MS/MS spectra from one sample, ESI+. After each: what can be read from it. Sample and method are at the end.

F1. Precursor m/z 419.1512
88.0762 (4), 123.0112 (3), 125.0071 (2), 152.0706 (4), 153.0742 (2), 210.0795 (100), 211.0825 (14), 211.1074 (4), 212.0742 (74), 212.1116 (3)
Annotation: Ion formula C14H31N2O8S2+; adduct and structure open. RT = 1.3 min

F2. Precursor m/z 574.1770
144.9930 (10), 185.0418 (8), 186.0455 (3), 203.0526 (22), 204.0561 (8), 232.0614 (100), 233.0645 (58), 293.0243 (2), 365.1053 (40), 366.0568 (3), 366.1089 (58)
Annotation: Unassigned. RT = 1.4 min

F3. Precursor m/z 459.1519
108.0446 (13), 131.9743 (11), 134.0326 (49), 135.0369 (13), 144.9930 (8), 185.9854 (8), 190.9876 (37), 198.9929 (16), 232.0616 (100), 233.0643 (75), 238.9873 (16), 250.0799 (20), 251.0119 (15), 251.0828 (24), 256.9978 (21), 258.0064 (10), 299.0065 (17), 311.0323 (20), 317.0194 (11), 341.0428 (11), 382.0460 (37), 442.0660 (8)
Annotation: No annotation. RT = 1.5 min

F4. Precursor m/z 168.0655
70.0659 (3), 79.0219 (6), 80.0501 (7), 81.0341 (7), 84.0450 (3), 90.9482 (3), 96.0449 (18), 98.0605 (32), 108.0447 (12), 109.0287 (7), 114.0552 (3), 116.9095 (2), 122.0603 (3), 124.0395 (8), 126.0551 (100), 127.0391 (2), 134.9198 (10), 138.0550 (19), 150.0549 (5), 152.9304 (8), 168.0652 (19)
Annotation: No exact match. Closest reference: N-acetylglucosamine, CC(O)=NC1C(O)OC(CO)C(O)C1O ([M+H-2H2O]+ 186.0761), shifted by -18.0106 (-H2O). 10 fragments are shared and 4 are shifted. Ion formula C8H10NO3+. The formula is firmer than the structure. RT = 1.6 min

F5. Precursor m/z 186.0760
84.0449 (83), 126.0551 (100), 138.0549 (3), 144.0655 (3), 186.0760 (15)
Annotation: Fragment formulas: 126.0551 C6H8NO2+, 84.0449 C4H6NO+. Ion formula C8H12NO4+; adduct and structure open. RT = 1.4 min

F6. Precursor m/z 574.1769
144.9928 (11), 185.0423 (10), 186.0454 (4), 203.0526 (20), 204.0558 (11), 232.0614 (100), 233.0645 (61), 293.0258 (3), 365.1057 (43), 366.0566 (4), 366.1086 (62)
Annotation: No confident match or formula. RT = 1.4 min

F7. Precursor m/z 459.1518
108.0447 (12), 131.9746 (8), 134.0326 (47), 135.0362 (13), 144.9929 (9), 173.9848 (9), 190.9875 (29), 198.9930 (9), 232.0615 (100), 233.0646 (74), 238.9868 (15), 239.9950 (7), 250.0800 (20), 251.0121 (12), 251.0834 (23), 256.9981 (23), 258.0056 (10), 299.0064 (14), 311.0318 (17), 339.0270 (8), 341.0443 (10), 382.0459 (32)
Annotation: No confident match or formula. RT = 1.5 min

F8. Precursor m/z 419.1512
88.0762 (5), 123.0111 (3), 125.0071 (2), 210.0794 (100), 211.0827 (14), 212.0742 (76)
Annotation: Ion formula C14H31N2O8S2+; adduct and structure open. RT = 1.3 min

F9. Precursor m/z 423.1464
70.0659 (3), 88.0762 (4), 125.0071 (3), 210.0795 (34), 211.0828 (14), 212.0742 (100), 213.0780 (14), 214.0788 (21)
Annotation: Not annotated. RT = 1.3 min

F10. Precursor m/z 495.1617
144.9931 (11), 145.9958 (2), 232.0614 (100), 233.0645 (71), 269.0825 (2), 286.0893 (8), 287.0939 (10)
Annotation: Not annotated. RT = 1.5 min

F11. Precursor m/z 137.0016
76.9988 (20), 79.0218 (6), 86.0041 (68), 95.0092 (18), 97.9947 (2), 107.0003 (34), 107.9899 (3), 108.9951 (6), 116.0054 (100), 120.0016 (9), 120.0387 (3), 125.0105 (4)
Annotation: Unassigned. RT = 1.4 min

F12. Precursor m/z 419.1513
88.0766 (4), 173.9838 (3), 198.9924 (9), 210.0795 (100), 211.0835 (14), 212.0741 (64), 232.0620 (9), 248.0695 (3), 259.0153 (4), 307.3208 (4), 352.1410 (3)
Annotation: Fragments: 212.0741 C10H14NO2S+, 210.0795 C7H16NO4S+, 88.0766 C4H10NO+. Ion formula C14H31N2O8S2+; adduct and structure open. Class: Oxazinanes. RT = 1.5 min

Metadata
Organism or sample type: Streptomyces sp. 11-1-2
MS platform: Q Exactive
Preparation in this study: Agar plate cultures extracted with ethyl acetate, dried, redissolved in methanol; Vanquish UHPLC, C18 column, water/acetonitrile with formic acid gradient, Q Exactive Orbitrap, mixed polarity mode.
Time: 14 days
Medium: yeast extract-malt extract-starch agar
Material: agar culture ethyl acetate extract
Genotype: wild type
Strain: 11-1-2
Study: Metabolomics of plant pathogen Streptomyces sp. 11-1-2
Keywords: Streptomyces, Phytotoxin, Plant pathogen, metabolomics
